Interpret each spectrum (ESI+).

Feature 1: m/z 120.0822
103.0547 100 C8H7+ loss of NH3
104.0585 26
102.0476 24 C8H6+•
118.0653 19
120.0849 15
91.0541 9 C7H7+ loss of CH3N
117.0541 7
93.0637 7
48.8964 7
107.0733 6
104.8675 5
92.0578 5
Result: The ion is C8H10N+. Retention time: 0.6 min.

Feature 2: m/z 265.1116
122.0723 100 C6H8N3+ loss of C6H9NOS
144.0486 62 C6H10NOS+ loss of C6H7N3
165.1013 19
166.0892 16
263.0979 9
200.1296 9
123.0760 8
232.0776 7
136.0742 7
149.0824 7 C7H9N4+ loss of C5H8OS
113.0305 6
245.0849 6
145.0535 6
146.0474 6
Result: The ion is C12H17N4OS+. Class: Diazines. Retention time: 0.7 min.

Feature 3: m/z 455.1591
223.0869 100 C14H11N2O+
224.0893 17
229.1541 15
196.0752 14
251.0915 12 C8H16ClN4O3+
208.0785 8
193.0804 7
355.1554 7
157.1118 6
222.0798 6 C11H13ClN3+
207.0688 5 C11H12ClN2+
252.0997 5
184.0671 5
274.0965 4
Result: C22H24ClN6O3+; most likely C22H23ClN6O3 as [M+H]+. No structure assigned. Retention time: 4.4 min.

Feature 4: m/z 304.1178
122.0602 100 C7H8NO+ loss of C9H10O4
180.1037 61 C10H14NO2+ loss of C6H4O3
258.1150 60 C15H16NO3+ loss of CH2O2
230.1168 58 C14H16NO2+ loss of C2H2O3
150.0564 52 C8H8NO2+ loss of C8H10O3
202.1206 51
138.0910 38 C8H12NO+ loss of C8H6O4
136.0758 36 C8H10NO+ loss of C8H8O4
164.0707 28 C9H10NO2+ loss of C7H8O3
108.0451 27 C6H6NO+ loss of C10H12O4
257.1277 26
245.1646 25
289.1519 25
140.1090 23
Result: C16H18NO5+; most likely C16H17NO5 as [M+H]+. No structure assigned. Retention time: 4.9 min.

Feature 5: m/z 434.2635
263.1749 100 C15H23N2O2+ loss of C8H13NO3
309.1797 91 C16H25N2O4+ loss of C7H11NO
434.2661 88 C23H36N3O5+ precursor
194.1049 53 C10H14N2O2+•
168.1014 40 C9H14NO2+
207.0914 39 C14H11N2+
388.2584 21 C22H34N3O3+ loss of CH2O2
291.1686 21
310.1838 17
308.1694 16
180.1038 15 C10H14NO2+
264.1790 14
303.1682 13
108.0830 12
Result: The ion is C23H36N3O5+. Retention time: 5.0 min.

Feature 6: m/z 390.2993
355.2621 100 C24H35O2+ loss of H2O + NH3
309.2568 72 C23H33+ loss of CH7NO3
227.1401 57
337.2505 52
319.2438 40 C24H31+ loss of H9NO3
245.1502 36
145.1013 31 C11H13+
133.1007 28 C10H13+
163.1138 28
159.1143 27
215.1796 27 C16H23+ loss of C8H17NO3
372.2896 26 C24H38NO2+ loss of H2O
149.1326 25 C11H17+
161.1322 24 C12H17+
Result: The ion is C24H40NO3+. Class: Steroids and steroid derivatives. Retention time: 6.0 min.

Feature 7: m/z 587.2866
466.2328 100 C26H32N3O5+ loss of C7H7NO
464.2153 54
299.1372 31
465.2226 28
348.2043 12 C19H28N2O4+•
346.1906 11 C22H24N3O+
421.2362 8
406.2110 7
392.1986 7 C23H26N3O3+ loss of C10H13NO3
297.1215 6
Result: C33H39N4O6+; most likely C33H38N4O6 as [M+H]+. No structure assigned. Class: Tetrapyrroles and derivatives. Retention time: 6.1 min.
Possible structures for C33H38N4O6 [M+H]+ (probability): C=CC1=C(C)C(Cc2[nH]c(C=c3[nH]c(=CC4=NC(=O)C(C)C4=CC)c(C)c3CCC(=O)O)c(CCC(=O)O)c2C)NC1=O, p=22%; other, p=78%

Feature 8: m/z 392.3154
357.2781 100 C24H37O2+ loss of H2O + NH3
374.3034 50
147.1165 34 C11H15+
215.1770 33
149.1307 31
358.2808 28
121.1023 27 C9H13+
161.1325 25 C12H17+
107.0877 24
221.1538 24 C14H21O2+ loss of C10H21NO
135.1174 23 C10H15+
133.1006 23 C10H13+
109.1015 22 C8H13+
195.1377 20 C12H19O2+ loss of C12H23NO
Result: The ion is C24H42NO3+. Class: Steroids and steroid derivatives. Retention time: 6.5 min.

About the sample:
Source: Homo sapiens
Mass spectrometer: maXis
Study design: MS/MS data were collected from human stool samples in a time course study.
Material: stool
Method: maXis instrument, MS/MS
Dataset: Human Stool Study from Human Stool
